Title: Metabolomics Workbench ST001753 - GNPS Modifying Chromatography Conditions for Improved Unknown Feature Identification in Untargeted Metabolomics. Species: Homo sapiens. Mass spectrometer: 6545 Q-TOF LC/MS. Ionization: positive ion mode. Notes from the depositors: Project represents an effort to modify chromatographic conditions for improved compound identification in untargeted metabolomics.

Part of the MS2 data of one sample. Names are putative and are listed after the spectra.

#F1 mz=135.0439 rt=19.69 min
43.0175 21 C2H3O+ loss of C6H4O
51.0226 11 C4H3+ loss of C4H4O2
53.0383 8 C4H5+ loss of C4H2O2
62.9826 11
67.0288 6
67.0557 12
68.9956 9
70.9396 5
76.9313 4
77.0388 100 C6H5+ loss of C2H2O2
79.0542 61 C6H7+ loss of C2O2
90.0340 7
91.0538 38 C7H7+ loss of CO2
93.0705 6
107.0505 8
107.0864 7
135.0442 12 C8H7O2+ (precursor)
#F2 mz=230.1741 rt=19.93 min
55.0557 5
62.9810 7
67.0566 5
69.0699 10 C5H9+
70.0642 9 C4H8N+
72.0812 26 C4H10N+
81.0695 6 C6H9+
82.0654 5 C5H8N+
97.0926 9
98.9861 4
99.0815 5 C6H11O+
100.0738 5
127.0218 6
129.1134 7
139.0455 4
156.1736 10 C10H22N+ loss of C2H2O3
166.1597 39 C11H20N+ loss of CH2O2 + H2O
167.1445 4
182.9329 4
184.0687 6
184.1680 100 C11H22NO+ loss of CH2O2
205.0507 8
#F3 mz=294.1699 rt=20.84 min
86.0623 7
86.0954 11 C5H12N+
91.0535 10 C7H7+
95.0850 10 C7H11+
104.0554 13
119.0476 9
123.0417 13
129.1100 9
130.1226 14 C7H16NO+
132.0656 9 C5H10NO3+
133.0663 11
134.0598 16 C8H8NO+
135.0686 8
146.0569 9
176.0033 10
182.0166 9
207.0081 7
230.1533 18 C15H20NO+ loss of CH2O2 + H2O
231.0316 8
248.1644 100 C15H22NO2+ loss of CH2O2
272.0889 9
277.1026 8
#F4 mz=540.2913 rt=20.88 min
85.0282 5 C4H5O2+
129.1015 5 C6H13N2O+
147.1105 7
169.1269 5
211.1414 8
227.0320 5
295.1007 6
327.1515 6 C11H19N8O4+
340.1524 5
347.2074 8
362.1240 5
363.1045 4
363.1364 5 C10H19N8O7+
376.1901 8
393.2124 4
410.8151 7
441.2337 7
444.2030 4
459.1204 5
485.2079 6
523.2632 17 C22H35N8O7+ loss of NH3
540.2889 100 C22H38N9O7+ (precursor)
#F5 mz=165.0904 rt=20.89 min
41.0388 40 C3H5+
45.0330 15 C2H5O+
56.0489 20
56.9660 13
63.9270 34
67.0544 31 C5H7+ loss of C5H6O2
68.9817 16
77.0385 100 C6H5+ loss of C4H8O2
81.0692 43 C6H9+ loss of C4H4O2
82.0282 27
91.0543 81 C7H7+ loss of C3H6O2
93.0671 9
98.9724 21
102.9516 34
109.1007 10 C8H13+ loss of C2O2
117.0671 8
121.0630 18
122.0345 39
137.0920 13
138.0515 22
149.0600 30 C9H9O2+ loss of CH4
150.1156 25
#F6 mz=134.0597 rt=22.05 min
45.9799 5
51.0232 9 C4H3+ loss of C4H5NO
65.0389 100 C5H5+ loss of C3H3NO
69.9341 9
71.9285 7
77.0393 7 C6H5+ loss of C2H3NO
79.0429 5
80.0489 8 C5H6N+ loss of C3H2O
80.0578 7
92.9004 14
93.0696 5
106.0658 7 C7H8N+ loss of CO
132.0412 8
134.0596 17 C8H8NO+ (precursor)
#F7 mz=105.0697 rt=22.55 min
51.0235 63 C4H3+ loss of C4H6
58.9955 10
60.9866 6
72.9386 8
77.0389 100 C6H5+ loss of C2H4
105.0703 9 C8H9+ (precursor)
#F8 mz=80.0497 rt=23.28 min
51.0232 26 C4H3+ loss of CH3N
52.0173 18 C3H2N+ loss of C2H4
53.0384 25 C4H5+ loss of HCN
80.0492 100 C5H6N+ (precursor)
#F9 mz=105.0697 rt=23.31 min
41.0404 8
46.9868 4
51.0228 63 C4H3+ loss of C4H6
58.9953 5
59.9274 5
60.9860 24
77.0382 100 C6H5+ loss of C2H4
79.0283 7
79.0539 12 C6H7+ loss of C2H2
103.0536 7
#F10 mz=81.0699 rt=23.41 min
41.0386 82 C3H5+ loss of C3H4
45.9777 9
51.0230 28 C4H3+ loss of C2H6
53.0391 100 C4H5+ loss of C2H4
62.9626 29
62.9907 5
77.0371 28
81.0694 58 C6H9+ (precursor)
#F11 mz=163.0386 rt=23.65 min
61.9279 9
65.0395 14 C5H5+ loss of C4H2O3
68.9962 11 C3HO2+ loss of C6H6O
69.0329 4
73.0453 5
77.0385 7 C6H5+ loss of C3H2O3
80.0265 7
91.0540 29 C7H7+ loss of C2O3
93.0330 15 C6H5O+ loss of C3H2O2
94.0634 5
102.9545 5
107.0460 6
115.0540 5
117.9699 4
121.0279 100 C7H5O2+ loss of C2H2O
135.0753 7
145.0735 7
163.0380 58 C9H7O3+ (precursor)
#F12 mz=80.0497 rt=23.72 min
51.0235 14 C4H3+ loss of CH3N
53.0395 65 C4H5+ loss of HCN
77.0369 6
80.0493 100 C5H6N+ (precursor)

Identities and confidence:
F1 (135.0439): The ion is C8H7O2+.
Candidates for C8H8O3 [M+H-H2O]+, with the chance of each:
- Piperonyl alcohol, OCc1ccc2c(c1)OCO2, p=34%
- 1,3-benzodioxol-4-ylmethanol, OCc1cccc2c1OCO2, p=11%
- Vanillin, COc1cc(C=O)ccc1O, p=6%
- not listed, p=49%
F2 (230.1741): Ion C12H24NO3+, likely [M+H]+ of C12H23NO3; structure open.
F3 (294.1699): The ion is C16H24NO4+. Likely class: Carboxylic acids and derivatives.
F4 (540.2913): Level 4: C22H38N9O7+.
F5 (165.0904): Ion C10H13O2+, likely [M+H]+ of C10H12O2; structure open.
F6 (134.0597): The ion is C8H8NO+.
F7 (105.0697): The ion is C8H9+.
F8 (80.0497): Ion C5H6N+, likely [M+H]+ of C5H5N; structure open. Likely class: Pyridines and derivatives.
Candidates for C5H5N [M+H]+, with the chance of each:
- Pyridine, c1ccncc1, p=32%
- not listed, p=68%
F9 (105.0697): The ion is C8H9+.
F10 (81.0699): The ion is C6H9+.
F11 (163.0386): Ion C9H7O3+, likely [M+H]+ of C9H6O3; structure open.
Candidates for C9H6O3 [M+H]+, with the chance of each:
- 4-Hydroxycoumarin, O=c1cc(O)oc2ccccc12, p=17%
- 2-methylidene-1,3-benzodioxin-4-one, C=C1OC(=O)c2ccccc2O1, p=4%
- not listed, p=79%
F12 (80.0497): The ion is C5H6N+.
